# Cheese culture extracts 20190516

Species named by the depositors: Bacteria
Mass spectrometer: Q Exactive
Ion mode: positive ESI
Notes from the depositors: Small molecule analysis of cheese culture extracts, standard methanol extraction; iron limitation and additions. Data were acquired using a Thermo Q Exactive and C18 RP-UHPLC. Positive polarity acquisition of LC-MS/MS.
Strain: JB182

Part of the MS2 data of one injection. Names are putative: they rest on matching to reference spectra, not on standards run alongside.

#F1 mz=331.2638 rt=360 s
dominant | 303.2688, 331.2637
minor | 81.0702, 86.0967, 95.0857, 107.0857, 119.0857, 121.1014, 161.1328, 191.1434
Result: Precursor ion composition C22H35O2+; no structure assigned.
Peak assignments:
  331.2637 precursor
  303.2688 C21H35O+ (CO lost)
  191.1434 C13H19O+
  161.1328 C12H17+
  121.1014 C9H13+
  119.0857 C9H11+
  107.0857 C8H11+
  95.0857 C7H11+
  81.0702 C6H9+

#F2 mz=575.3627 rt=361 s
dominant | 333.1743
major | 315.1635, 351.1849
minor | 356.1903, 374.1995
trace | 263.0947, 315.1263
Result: Unassigned.

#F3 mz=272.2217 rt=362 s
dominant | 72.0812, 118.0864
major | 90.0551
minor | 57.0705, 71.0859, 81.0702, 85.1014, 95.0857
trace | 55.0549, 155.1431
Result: Level 3: related to the [M+H]+ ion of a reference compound, CCCCCCCCCCCCCC(=O)NC(CCC)C(=O)O, with -C4H8 (-56.0626 Da). That gives C15H29NO3 ([M+H]+). Likely change: C4H8 fewer (shorter chain).
Peak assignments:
  155.1431 C10H19O+
  118.0864 C5H12NO2+
  95.0857 C7H11+
  90.0551 C3H8NO2+
  85.1014 C6H13+
  81.0702 C6H9+
  72.0812 C4H10N+
  71.0859 C5H11+
  57.0705 C4H9+
  55.0549 C4H7+

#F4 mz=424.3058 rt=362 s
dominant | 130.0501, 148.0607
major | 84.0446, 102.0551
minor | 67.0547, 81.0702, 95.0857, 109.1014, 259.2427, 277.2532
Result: FA 19:2 amide of glutamic acid, C24H41NO5, [M+H]+ (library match).
Peak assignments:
  277.2532 C19H33O+
  259.2427 C19H31+
  148.0607 C5H10NO4+
  130.0501 C5H8NO3+
  109.1014 C8H13+
  102.0551 C4H8NO2+
  95.0857 C7H11+
  84.0446 C4H6NO+
  81.0702 C6H9+
  67.0547 C5H7+

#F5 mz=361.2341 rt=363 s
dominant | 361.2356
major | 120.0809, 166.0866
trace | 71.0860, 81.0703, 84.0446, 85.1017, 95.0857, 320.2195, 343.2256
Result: Not annotated.

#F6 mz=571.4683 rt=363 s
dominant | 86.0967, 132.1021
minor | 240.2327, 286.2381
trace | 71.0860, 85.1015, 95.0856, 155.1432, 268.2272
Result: Ion formula C32H63N2O6+; adduct and structure open. Confidence 1.00.
Structure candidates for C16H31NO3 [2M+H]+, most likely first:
  0.30 Leu-C10:0, CCCCCCCCCC(=O)NC(CC(C)C)C(=O)O
  0.05 2-(decanoylamino)hexanoic acid, CCCCCCCCCC(=O)NC(CCCC)C(=O)O
  0.03 2-(decanoylamino)-3-methylpentanoic acid, CCCCCCCCCC(=O)NC(C(=O)O)C(C)CC (in silico)
  0.62 none of these
Peak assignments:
  286.2381 C16H32NO3+
  240.2327 C15H30NO+
  155.1432 C10H19O+
  132.1021 C6H14NO2+
  86.0967 C5H12N+
  71.0860 C5H11+

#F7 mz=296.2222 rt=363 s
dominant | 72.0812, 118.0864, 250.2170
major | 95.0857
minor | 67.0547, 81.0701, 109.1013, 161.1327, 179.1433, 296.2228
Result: Ion formula C17H30NO3+; adduct and structure open. Confidence 0.99.
Peak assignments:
  296.2228 precursor
  250.2170 C16H28NO+ (CH2O2 lost)
  179.1433 C12H19O+
  161.1327 C12H17+
  118.0864 C5H12NO2+
  109.1013 C8H13+
  95.0857 C7H11+
  81.0701 C6H9+
  72.0812 C4H10N+
  67.0547 C5H7+

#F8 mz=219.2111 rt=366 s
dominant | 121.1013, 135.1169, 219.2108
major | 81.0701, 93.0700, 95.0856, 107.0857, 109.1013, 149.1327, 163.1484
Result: Ion formula C16H27+; adduct and structure open. Confidence 1.00.
Peak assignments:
  219.2108 precursor
  163.1484 C12H19+ (C4H8 lost)
  149.1327 C11H17+ (C5H10 lost)
  135.1169 C10H15+ (C6H12 lost)
  121.1013 C9H13+ (C7H14 lost)
  109.1013 C8H13+
  107.0857 C8H11+
  95.0856 C7H11+
  93.0700 C7H9+
  81.0701 C6H9+

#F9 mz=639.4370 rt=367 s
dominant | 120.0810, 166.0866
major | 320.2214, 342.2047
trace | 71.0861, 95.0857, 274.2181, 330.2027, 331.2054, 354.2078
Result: Ion formula C38H59N2O6+; adduct and structure open. Class: Carboxylic acids and derivatives. Confidence 0.97.
Structure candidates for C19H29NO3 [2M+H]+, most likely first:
  0.30 Phe-C10:0, CCCCCCCCCC(=O)NC(Cc1ccccc1)C(=O)O
  0.70 none of these
Peak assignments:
  342.2047 C18H30O6+•
  166.0866 C9H12NO2+
  120.0810 C8H10N+

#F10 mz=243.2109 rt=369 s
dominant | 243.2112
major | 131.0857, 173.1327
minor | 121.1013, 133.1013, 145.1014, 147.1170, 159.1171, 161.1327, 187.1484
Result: Ion formula C18H27+; adduct and structure open. Confidence 1.00.
Peak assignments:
  243.2112 precursor
  187.1484 C14H19+ (C4H8 lost)
  173.1327 C13H17+ (C5H10 lost)
  161.1327 C12H17+ (C6H10 lost)
  159.1171 C12H15+ (C6H12 lost)
  147.1170 C11H15+ (C7H12 lost)
  145.1014 C11H13+ (C7H14 lost)
  133.1013 C10H13+
  131.0857 C10H11+
  121.1013 C9H13+

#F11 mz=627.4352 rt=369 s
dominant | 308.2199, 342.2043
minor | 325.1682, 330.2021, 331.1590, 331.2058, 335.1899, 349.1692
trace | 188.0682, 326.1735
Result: No annotation.

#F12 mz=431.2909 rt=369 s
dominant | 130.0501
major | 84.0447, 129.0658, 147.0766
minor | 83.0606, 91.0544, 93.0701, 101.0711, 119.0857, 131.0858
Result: Ion C25H39N2O4+, likely [M+H]+ of C25H38N2O4; structure open. Confidence 0.98.
Peak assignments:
  147.0766 C5H11N2O3+
  131.0858 C10H11+
  130.0501 C5H8NO3+
  129.0658 C5H9N2O2+
  119.0857 C9H11+
  101.0711 C4H9N2O+
  93.0701 C7H9+
  91.0544 C7H7+
  84.0447 C4H6NO+
  83.0606 C4H7N2+

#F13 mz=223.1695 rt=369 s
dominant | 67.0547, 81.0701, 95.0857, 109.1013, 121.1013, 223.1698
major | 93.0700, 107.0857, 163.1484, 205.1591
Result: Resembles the [M+H]+ spectrum of FA 20:3 (m/z 307.2632); the precursor differs by -C6H12. So [M+H]+ of C14H22O2. Suggests C6H12 fewer (shorter chain). Treat the relationship as a lead only.
Peak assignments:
  223.1698 precursor
  205.1591 C14H21O+ (H2O lost)
  163.1484 C12H19+ (C2H4O2 lost)
  121.1013 C9H13+
  109.1013 C8H13+
  107.0857 C8H11+
  95.0857 C7H11+
  93.0700 C7H9+
  81.0701 C6H9+
  67.0547 C5H7+

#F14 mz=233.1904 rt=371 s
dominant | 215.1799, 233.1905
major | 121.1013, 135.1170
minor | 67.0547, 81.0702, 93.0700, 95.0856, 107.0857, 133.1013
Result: Ion formula C16H25O+; adduct and structure open. Confidence 1.00.
Peak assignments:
  233.1905 precursor
  215.1799 C16H23+ (H2O lost)
  135.1170 C10H15+ (C6H10O lost)
  133.1013 C10H13+
  121.1013 C9H13+
  107.0857 C8H11+
  95.0856 C7H11+
  93.0700 C7H9+
  81.0702 C6H9+
  67.0547 C5H7+

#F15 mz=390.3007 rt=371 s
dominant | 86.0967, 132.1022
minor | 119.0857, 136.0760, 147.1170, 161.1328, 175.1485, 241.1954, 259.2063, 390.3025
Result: FA 18:4 amide of leucine, C24H39NO3, [M+H]+ (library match). The chain is known only by its carbons and double bonds.
Peak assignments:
  390.3025 precursor
  259.2063 C18H27O+
  241.1954 C18H25+
  175.1485 C13H19+
  161.1328 C12H17+
  147.1170 C11H15+
  136.0760 C8H10NO+
  132.1022 C6H14NO2+
  119.0857 C9H11+
  86.0967 C5H12N+

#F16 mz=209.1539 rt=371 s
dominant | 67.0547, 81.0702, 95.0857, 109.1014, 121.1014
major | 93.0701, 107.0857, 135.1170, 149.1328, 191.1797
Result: Ion formula C13H21O2+; adduct and structure open. Confidence 1.00.
Peak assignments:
  149.1328 C11H17+ (C2H4O2 lost)
  135.1170 C10H15+ (C3H6O2 lost)
  121.1014 C9H13+ (C4H8O2 lost)
  109.1014 C8H13+
  107.0857 C8H11+
  95.0857 C7H11+
  93.0701 C7H9+
  81.0702 C6H9+
  67.0547 C5H7+

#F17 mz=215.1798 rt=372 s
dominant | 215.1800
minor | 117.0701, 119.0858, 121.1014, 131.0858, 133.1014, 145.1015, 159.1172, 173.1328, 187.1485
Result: Ion formula C16H23+; adduct and structure open. Confidence 1.00. Possibly an in-source product of F14.
Peak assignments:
  215.1800 precursor
  187.1485 C14H19+ (C2H4 lost)
  173.1328 C13H17+ (C3H6 lost)
  159.1172 C12H15+ (C4H8 lost)
  145.1015 C11H13+ (C5H10 lost)
  133.1014 C10H13+ (C6H10 lost)
  131.0858 C10H11+ (C6H12 lost)
  121.1014 C9H13+ (C7H10 lost)
  119.0858 C9H11+ (C7H12 lost)
  117.0701 C9H9+ (C7H14 lost)

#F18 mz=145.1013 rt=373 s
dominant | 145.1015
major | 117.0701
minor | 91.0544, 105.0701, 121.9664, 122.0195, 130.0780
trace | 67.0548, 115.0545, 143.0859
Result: Ion formula C11H13+; adduct and structure open. Confidence 1.00.
Structure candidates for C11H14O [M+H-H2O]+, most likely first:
  0.04 4-methyl-1,2,3,4-tetrahydronaphthalen-1-ol, CC1CCC(O)c2ccccc21
  0.04 1-methyl-3,4-dihydro-2H-naphthalen-1-ol, CC1(O)CCCc2ccccc21
  0.03 2,2-dimethyl-1,3-dihydroinden-1-ol, CC1(C)Cc2ccccc2C1O
  0.89 none of these
Peak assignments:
  145.1015 precursor
  130.0780 C10H10+•
  117.0701 C9H9+ (C2H4 lost)
  115.0545 C9H7+ (C2H6 lost)
  105.0701 C8H9+ (C3H4 lost)
  91.0544 C7H7+ (C4H6 lost)
  67.0548 C5H7+ (C6H6 lost)

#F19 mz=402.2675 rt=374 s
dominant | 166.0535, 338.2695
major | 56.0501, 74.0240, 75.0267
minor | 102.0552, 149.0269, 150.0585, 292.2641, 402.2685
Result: Ion C21H40NO4S+, likely [M+H]+ of C21H39NO4S; structure open. Class: Carboxylic acids and derivatives. Confidence 0.96.
Peak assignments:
  402.2685 precursor
  338.2695 C20H36NO3+ (CH4OS lost)
  292.2641 C19H34NO+
  166.0535 C5H12NO3S+
  150.0585 C5H12NO2S+
  149.0269 C5H9O3S+
  102.0552 C4H8NO2+
  75.0267 C3H7S+
  74.0240 C2H4NO2+
  56.0501 C3H6N+

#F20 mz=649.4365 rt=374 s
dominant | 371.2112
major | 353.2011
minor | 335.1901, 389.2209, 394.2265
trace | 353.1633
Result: Not annotated.

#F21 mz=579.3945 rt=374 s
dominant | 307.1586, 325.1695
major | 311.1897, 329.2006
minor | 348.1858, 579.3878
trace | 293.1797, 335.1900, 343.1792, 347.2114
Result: Unknown.

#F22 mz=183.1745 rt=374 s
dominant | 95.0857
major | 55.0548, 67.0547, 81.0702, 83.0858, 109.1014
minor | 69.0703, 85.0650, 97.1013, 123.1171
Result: Ion C12H23O+, likely [M+H]+ of C12H22O; structure open. Confidence 0.93.
Peak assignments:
  123.1171 C9H15+ (C3H8O lost)
  109.1014 C8H13+ (C4H10O lost)
  97.1013 C7H13+ (C5H10O lost)
  95.0857 C7H11+ (C5H12O lost)
  85.0650 C5H9O+ (C7H14 lost)
  83.0858 C6H11+
  81.0702 C6H9+
  69.0703 C5H9+
  67.0547 C5H7+
  55.0548 C4H7+

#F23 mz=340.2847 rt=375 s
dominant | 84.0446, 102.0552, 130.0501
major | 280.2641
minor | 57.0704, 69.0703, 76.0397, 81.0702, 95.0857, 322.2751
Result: Ion formula C20H38NO3+; adduct and structure open. Confidence 0.99.
Peak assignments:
  322.2751 C20H36NO2+ (H2O lost)
  280.2641 C18H34NO+ (C2H4O2 lost)
  130.0501 C5H8NO3+
  102.0552 C4H8NO2+
  95.0857 C7H11+
  84.0446 C4H6NO+
  81.0702 C6H9+
  76.0397 C2H6NO2+
  69.0703 C5H9+
  57.0704 C4H9+

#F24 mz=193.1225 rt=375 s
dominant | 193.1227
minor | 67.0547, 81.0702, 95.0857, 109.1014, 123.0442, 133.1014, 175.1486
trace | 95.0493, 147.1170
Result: Ion formula C12H17O2+; adduct and structure open. Confidence 1.00.
Peak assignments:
  193.1227 precursor
  147.1170 C11H15+ (CH2O2 lost)
  133.1014 C10H13+ (C2H4O2 lost)
  123.0442 C7H7O2+ (C5H10 lost)
  109.1014 C8H13+ (C4H4O2 lost)
  95.0857 C7H11+ (C5H6O2 lost)
  95.0493 C6H7O+ (C6H10O lost)
  81.0702 C6H9+
  67.0547 C5H7+

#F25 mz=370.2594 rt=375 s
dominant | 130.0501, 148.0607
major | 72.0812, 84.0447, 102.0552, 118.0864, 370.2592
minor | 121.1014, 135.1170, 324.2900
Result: Ion C20H36NO5+, likely [M+H]+ of C20H35NO5; structure open. Class: Carboxylic acids and derivatives. Confidence 0.92.
Peak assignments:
  370.2592 precursor
  148.0607 C5H10NO4+
  135.1170 C10H15+
  130.0501 C5H8NO3+
  121.1014 C9H13+
  118.0864 C5H12NO2+
  102.0552 C4H8NO2+
  84.0447 C4H6NO+
  72.0812 C4H10N+

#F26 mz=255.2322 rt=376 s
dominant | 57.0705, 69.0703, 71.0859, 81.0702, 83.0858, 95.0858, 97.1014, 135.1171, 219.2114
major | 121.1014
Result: Ion formula C16H31O2+; adduct and structure open. Class: Fatty Acyls. Confidence 1.00.
Peak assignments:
  219.2114 C16H27+ (2 H2O lost)
  135.1171 C10H15+
  121.1014 C9H13+
  97.1014 C7H13+
  95.0858 C7H11+
  83.0858 C6H11+
  81.0702 C6H9+
  71.0859 C5H11+
  69.0703 C5H9+
  57.0705 C4H9+

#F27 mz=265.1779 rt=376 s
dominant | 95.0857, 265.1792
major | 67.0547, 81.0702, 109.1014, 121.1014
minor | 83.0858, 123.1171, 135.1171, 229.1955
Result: Ion formula C14H26NaO3+; adduct and structure open. This ion alone may not settle the call. Confidence 0.95.
Peak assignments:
  265.1792 precursor
  135.1171 C10H15+
  123.1171 C9H15+
  121.1014 C9H13+
  109.1014 C8H13+
  95.0857 C7H11+
  83.0858 C6H11+
  81.0702 C6H9+
  67.0547 C5H7+

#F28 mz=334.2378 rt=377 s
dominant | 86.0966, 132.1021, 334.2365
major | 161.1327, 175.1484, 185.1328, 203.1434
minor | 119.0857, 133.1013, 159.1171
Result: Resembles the [M+H]+ spectrum of FA 14:3 amide of leucine (m/z 336.2533); the precursor differs by -H2. So [M+H]+ of C20H31NO3. The formula is firmer than the structure.
Peak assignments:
  334.2365 precursor
  203.1434 C14H19O+
  185.1328 C14H17+
  175.1484 C13H19+
  161.1327 C12H17+
  159.1171 C12H15+
  133.1013 C10H13+
  132.1021 C6H14NO2+
  119.0857 C9H11+
  86.0966 C5H12N+

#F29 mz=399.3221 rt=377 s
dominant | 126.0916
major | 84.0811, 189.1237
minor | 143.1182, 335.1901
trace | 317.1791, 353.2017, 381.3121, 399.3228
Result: Ion C22H43N2O4+, likely [M+H]+ of C22H42N2O4; structure open. Confidence 0.98.
Structure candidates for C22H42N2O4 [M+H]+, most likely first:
  0.09 CCCCCCCCCCCCCC(=O)NCCCCC(NC(C)=O)C(=O)O (in silico)
  0.08 CCCCCCCCCCCCCC(=O)NC(CCCCNC(C)=O)C(=O)O (in silico)
  0.83 none of these
Peak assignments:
  399.3228 precursor
  189.1237 C8H17N2O3+
  143.1182 C7H15N2O+
  126.0916 C7H12NO+
  84.0811 C5H10N+

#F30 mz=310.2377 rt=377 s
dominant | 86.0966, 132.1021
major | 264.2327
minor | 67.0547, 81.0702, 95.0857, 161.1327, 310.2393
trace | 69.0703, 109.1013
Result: Ion formula C18H32NO3+; adduct and structure open. Confidence 1.00.
Peak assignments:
  310.2393 precursor
  264.2327 C17H30NO+ (CH2O2 lost)
  161.1327 C12H17+
  132.1021 C6H14NO2+
  109.1013 C8H13+
  95.0857 C7H11+
  86.0966 C5H12N+
  81.0702 C6H9+
  69.0703 C5H9+
  67.0547 C5H7+
